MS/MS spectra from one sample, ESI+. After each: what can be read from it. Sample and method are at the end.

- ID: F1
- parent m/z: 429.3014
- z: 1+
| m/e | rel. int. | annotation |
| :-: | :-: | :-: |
| 105.0674 | 4 |  |
| 109.0874 | 3 |  |
| 119.0891 | 4 |  |
| 133.1031 | 4 |  |
| 145.1037 | 4 |  |
| 165.0903 | 4 | C10H13O2+ |
| 171.1178 | 4 |  |
| 174.1015 | 4 |  |
| 183.1131 | 14 |  |
| 185.1329 | 9 | C14H17+ |
| 195.1195 | 10 |  |
| 201.1647 | 4 |  |
| 210.1400 | 9 | C16H18+• |
| 211.1514 | 4 |  |
| 213.1287 | 5 |  |
| 223.1479 | 6 | C17H19+ |
| 225.1309 | 5 |  |
| 249.1647 | 5 |  |
| 267.1766 | 5 |  |
| 268.1874 | 9 |  |
| 275.1974 | 4 |  |
| 307.2505 | 7 |  |
| 335.2508 | 4 |  |
| 353.2503 | 19 |  |
| 354.2524 | 7 |  |
| 365.2903 | 4 |  |
| 371.2983 | 3 |  |
| 372.3172 | 4 |  |
| 393.2784 | 15 | C27H37O2+ |
| 394.2804 | 5 |  |
| 411.2910 | 51 | C27H39O3+ |
| 412.2894 | 14 |  |
| 413.3009 | 6 |  |
| 427.3258 | 5 |  |
| 427.3527 | 4 |  |
| 429.2993 | 100 | C27H41O4+ precursor |
$$$$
Ion formula C27H41O4+; adduct and structure open. Estimated probability 0.95. RT = 441 s

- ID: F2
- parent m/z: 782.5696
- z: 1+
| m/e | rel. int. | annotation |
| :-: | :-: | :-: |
| 86.0954 | 4 |  |
| 135.1166 | 1 |  |
| 146.9824 | 26 | C2H5NaO4P+ |
| 147.9853 | 1 |  |
| 164.9977 | 1 |  |
| 184.0732 | 7 |  |
| 239.2395 | 1 |  |
| 265.2479 | 1 |  |
| 441.2402 | 1 |  |
| 467.2589 | 1 |  |
| 478.3308 | 1 |  |
| 504.3429 | 1 |  |
| 526.3265 | 1 |  |
| 577.5206 | 11 | C37H69O4+ |
| 578.5251 | 5 |  |
| 579.5335 | 1 |  |
| 599.5027 | 17 |  |
| 600.5070 | 5 |  |
| 601.5210 | 2 | C39H69O4+ |
| 643.5242 | 1 |  |
| 644.5345 | 1 |  |
| 723.4961 | 20 | C39H73NaO8P+ |
| 724.4969 | 7 |  |
| 725.4974 | 1 |  |
| 780.5555 | 2 |  |
| 782.5687 | 100 | C42H82NNaO8P+ precursor |
$$$$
Lipid PC 34:1 (C42H82NO8P, [M+Na]+); chains and positions are not fixed. Estimated probability 0.94. RT = 878 s

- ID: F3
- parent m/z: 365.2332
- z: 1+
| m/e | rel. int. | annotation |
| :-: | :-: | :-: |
| 107.0828 | 8 |  |
| 119.0825 | 9 |  |
| 121.1114 | 10 |  |
| 133.0988 | 7 |  |
| 143.0879 | 15 |  |
| 144.0918 | 11 |  |
| 145.1005 | 26 | C11H13+ |
| 147.1160 | 14 | C11H15+ |
| 149.1342 | 7 |  |
| 157.1015 | 12 | C12H13+ |
| 159.1177 | 30 | C12H15+ |
| 161.1335 | 13 |  |
| 185.1315 | 8 | C14H17+ |
| 197.1325 | 13 | C15H17+ |
| 199.1486 | 10 | C15H19+ |
| 211.1465 | 11 |  |
| 226.1745 | 8 |  |
| 233.1195 | 13 |  |
| 235.1346 | 7 |  |
| 239.1853 | 14 |  |
| 253.1964 | 55 |  |
| 254.2038 | 38 | C19H26+• |
| 255.2102 | 10 | C19H27+ |
| 256.2205 | 7 |  |
| 265.1967 | 8 |  |
| 266.1971 | 12 |  |
| 271.2043 | 26 | C19H27O+ |
| 283.1974 | 8 |  |
| 311.2024 | 12 |  |
| 329.2115 | 100 | C21H29O3+ |
| 330.2143 | 33 |  |
| 331.2248 | 7 |  |
| 347.2227 | 74 | C21H31O4+ |
| 348.2213 | 15 |  |
| 363.1870 | 11 |  |
| 365.2285 | 26 | C21H33O5+ precursor |
$$$$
Ion formula C21H33O5+; adduct and structure open. Class: Steroids and steroid derivatives. Estimated probability 0.99. RT = 224 s.
Ranked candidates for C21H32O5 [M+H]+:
  0.26 Tetrahydrocortisone, CC12CCC(O)CC1CCC1C2C(=O)CC2(C)C1CCC2(O)C(=O)CO
  0.06 5beta-dihydrocortisol, CC12CCC(=O)CC1CCC1C2C(O)CC2(C)C1CCC2(O)C(=O)CO
  0.05 Tetrahydroaldosterone, CC12CCC(O)CC1CCC1C2C2CC3(C(O)O2)C(C(=O)CO)CCC13
  0.63 something else

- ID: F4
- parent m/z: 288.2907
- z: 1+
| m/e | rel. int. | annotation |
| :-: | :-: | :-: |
| 79.0483 | 5 |  |
| 80.0070 | 8 |  |
| 83.0846 | 5 | C6H11+ |
| 84.0867 | 5 |  |
| 84.9607 | 4 |  |
| 88.0728 | 7 |  |
| 95.0835 | 10 |  |
| 109.0999 | 5 |  |
| 120.0078 | 5 |  |
| 126.0969 | 6 |  |
| 135.1139 | 6 |  |
| 145.0607 | 4 |  |
| 147.1241 | 6 |  |
| 169.0523 | 5 |  |
| 189.1631 | 4 |  |
| 195.1149 | 5 |  |
| 213.1656 | 5 |  |
| 215.2260 | 5 |  |
| 225.1151 | 6 |  |
| 226.2533 | 6 | C15H32N+ |
| 230.0571 | 5 |  |
| 230.0847 | 5 |  |
| 240.2710 | 28 |  |
| 241.1912 | 5 |  |
| 241.2758 | 13 |  |
| 245.0798 | 5 |  |
| 252.1272 | 5 |  |
| 252.2705 | 7 |  |
| 253.0971 | 5 |  |
| 253.2465 | 5 |  |
| 267.1542 | 5 |  |
| 270.2801 | 89 | C17H36NO+ |
| 271.2859 | 17 |  |
| 272.2808 | 5 |  |
| 276.1578 | 7 |  |
| 288.2905 | 100 | C17H38NO2+ precursor |
$$$$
Ion formula C17H38NO2+; adduct and structure open. Estimated probability 0.98. RT = 401 s

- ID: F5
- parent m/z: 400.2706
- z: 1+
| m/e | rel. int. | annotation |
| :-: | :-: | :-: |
| 121.0995 | 14 |  |
| 130.0883 | 8 |  |
| 131.0832 | 14 |  |
| 147.1151 | 14 |  |
| 157.1025 | 8 |  |
| 161.1370 | 17 |  |
| 162.1132 | 15 | C7H16NO3+ |
| 173.1288 | 8 |  |
| 203.1053 | 11 |  |
| 210.1194 | 8 |  |
| 211.1482 | 11 | C16H19+ |
| 229.1597 | 10 |  |
| 233.1322 | 10 |  |
| 237.1617 | 9 |  |
| 248.1373 | 10 |  |
| 253.1991 | 42 |  |
| 254.2014 | 62 |  |
| 255.2119 | 8 |  |
| 271.2052 | 41 | C19H27O+ |
| 272.2129 | 9 |  |
| 274.2061 | 11 |  |
| 275.1660 | 9 |  |
| 283.2068 | 12 | C20H27O+ |
| 285.1882 | 8 |  |
| 329.2126 | 83 | C21H29O3+ |
| 330.2286 | 10 | C17H32NO5+ |
| 335.7162 | 8 |  |
| 347.2217 | 100 | C21H31O4+ |
| 348.2290 | 13 | C21H32O4+• |
| 365.2320 | 12 | C21H33O5+ |
| 383.2126 | 10 |  |
| 383.2505 | 12 |  |
| 395.1369 | 9 |  |
| 398.1844 | 15 |  |
| 398.2537 | 10 |  |
| 400.2696 | 42 | C21H38NO6+ precursor |
$$$$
Ion formula C21H38NO6+; adduct and structure open. Estimated probability 0.90. RT = 224 s

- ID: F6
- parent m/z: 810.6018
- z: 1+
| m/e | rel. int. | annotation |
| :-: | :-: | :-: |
| 124.9993 | 4 |  |
| 184.0740 | 100 | C5H15NO4P+ |
| 185.0769 | 6 |  |
| 810.6016 | 40 |  |
$$$$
C46H85NO8P+; most likely C46H84NO8P as [M+H]+. No structure assigned. Class: Glycerophospholipids. Estimated probability 0.97. RT = 808 s

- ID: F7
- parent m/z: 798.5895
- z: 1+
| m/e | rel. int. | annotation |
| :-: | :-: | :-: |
| 215.1778 | 3 |  |
| 308.2687 | 2 |  |
| 309.2600 | 19 |  |
| 310.2633 | 4 |  |
| 337.2477 | 5 |  |
| 355.2655 | 19 |  |
| 356.2687 | 4 |  |
| 357.2726 | 3 |  |
| 373.2744 | 32 | C24H37O3+ |
| 374.2795 | 8 |  |
| 391.2849 | 59 | C24H39O4+ |
| 392.2907 | 10 |  |
| 407.1854 | 3 |  |
| 407.2408 | 13 | C23H35O6+ |
| 408.2516 | 5 | C26H34NO3+ |
| 408.3137 | 38 |  |
| 409.1703 | 2 |  |
| 409.2727 | 5 | C27H37O3+ |
| 409.3171 | 8 |  |
| 410.2587 | 3 |  |
| 410.3172 | 2 |  |
| 413.1989 | 2 |  |
| 413.2690 | 100 | C26H37O4+ |
| 414.2697 | 18 |  |
$$$$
Ion formula C48H80NO8+; adduct and structure open. This ion alone may not settle the call. Estimated probability 0.94. RT = 382 s

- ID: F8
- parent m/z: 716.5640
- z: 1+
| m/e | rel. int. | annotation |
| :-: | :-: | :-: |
| 124.9982 | 3 |  |
| 184.0740 | 100 | C5H15NO4P+ |
| 185.0767 | 3 |  |
| 252.2688 | 3 |  |
| 264.2702 | 7 |  |
| 282.2809 | 2 |  |
| 339.2983 | 2 |  |
| 518.4942 | 2 |  |
| 536.5081 | 5 |  |
| 537.5126 | 4 |  |
| 577.5239 | 29 |  |
| 578.5229 | 13 |  |
| 698.5578 | 9 |  |
| 699.5613 | 6 |  |
| 713.5281 | 2 |  |
| 713.5714 | 2 |  |
| 714.5368 | 4 |  |
$$$$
ether phosphatidylcholine; PC O-32:2; C40H78NO7P; [M+H]+. RT = 743 s

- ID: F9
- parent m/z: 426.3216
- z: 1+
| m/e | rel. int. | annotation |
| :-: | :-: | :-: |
| 121.0944 | 8 |  |
| 132.0910 | 6 |  |
| 159.1157 | 7 |  |
| 173.1369 | 6 |  |
| 187.1052 | 5 |  |
| 193.1221 | 8 | C12H17O2+ |
| 199.1467 | 6 |  |
| 201.1315 | 5 |  |
| 207.1328 | 5 |  |
| 215.1770 | 6 |  |
| 216.1927 | 6 |  |
| 233.1537 | 5 | C15H21O2+ |
| 234.9422 | 5 |  |
| 292.2419 | 6 |  |
| 313.1286 | 6 |  |
| 314.1881 | 4 |  |
| 319.1707 | 5 |  |
| 335.2352 | 8 |  |
| 353.2499 | 11 |  |
| 355.2640 | 100 | C24H35O2+ |
| 356.2645 | 20 |  |
| 369.6755 | 5 |  |
| 371.2724 | 11 |  |
| 372.2569 | 8 |  |
| 373.2307 | 7 |  |
| 373.2729 | 63 | C24H37O3+ |
| 374.2764 | 14 |  |
| 389.2700 | 9 |  |
| 391.2864 | 9 |  |
| 406.2706 | 5 |  |
| 407.2397 | 6 |  |
| 407.2805 | 6 |  |
| 410.2643 | 6 |  |
| 411.2159 | 7 |  |
| 419.2556 | 5 |  |
| 426.3270 | 17 |  |
$$$$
Ion formula C24H44NO5+; adduct and structure open. Estimated probability 1.00. RT = 351 s.
Ranked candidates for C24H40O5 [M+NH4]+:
  0.26 cholic acid, CC(CCC(=O)O)C1CCC2C3C(O)CC4CC(O)CCC4(C)C3CC(O)C12C
  0.05 1,3,12-Trihydroxycholan-24-oic acid, CC(CCC(=O)O)C1CCC2C3CCC4CC(O)CC(O)C4(C)C3CC(O)C12C
  0.04 1beta,3alpha,7alpha-Trihydroxy-5beta-cholan-24-oic Acid, CC(CCC(=O)O)C1CCC2C3C(O)CC4CC(O)CC(O)C4(C)C3CCC12C
  0.03 avicholic acid, CC(CCC(=O)O)C1C(O)CC2C3C(O)CC4CC(O)CCC4(C)C3CCC21C
  0.62 something else

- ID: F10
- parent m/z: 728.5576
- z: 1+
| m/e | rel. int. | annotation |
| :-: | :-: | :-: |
| 124.9958 | 2 |  |
| 164.0161 | 4 |  |
| 184.0748 | 100 | C12H10NO+ |
| 185.0811 | 4 |  |
| 186.0809 | 4 |  |
| 339.2920 | 23 | C24H37N+• |
| 340.2950 | 5 |  |
| 390.2822 | 3 |  |
| 400.7714 | 2 |  |
| 506.3722 | 2 |  |
| 587.5508 | 5 | C36H76O3P+ |
| 589.5543 | 2 |  |
| 591.5473 | 4 |  |
| 685.4363 | 25 |  |
| 686.4373 | 10 |  |
| 725.5347 | 6 |  |
| 725.8375 | 4 |  |
| 726.1679 | 4 |  |
| 726.4907 | 4 |  |
| 726.5563 | 3 |  |
| 728.5671 | 15 | C41H79NO7P+ precursor |
$$$$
Ion formula C41H79NO7P+; adduct and structure open. Estimated probability 0.98. RT = 783 s

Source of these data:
Organism: Mus musculus
MS platform: maXis
Preparation in this study: Feces extracted with ethanol-water (9:1), sulfadimethoxine internal standard; reverse-phase C18 LC-MS, ESI positive, maXis Impact HD.
Genotype: Iga knockout
Treatment: high-fat diet
Time: 6 months
Extract: ethanol-water (9:1)
Health: obese no IgA
Antibiotics: none
Material: feces
Strain: C57Bl/6
Method: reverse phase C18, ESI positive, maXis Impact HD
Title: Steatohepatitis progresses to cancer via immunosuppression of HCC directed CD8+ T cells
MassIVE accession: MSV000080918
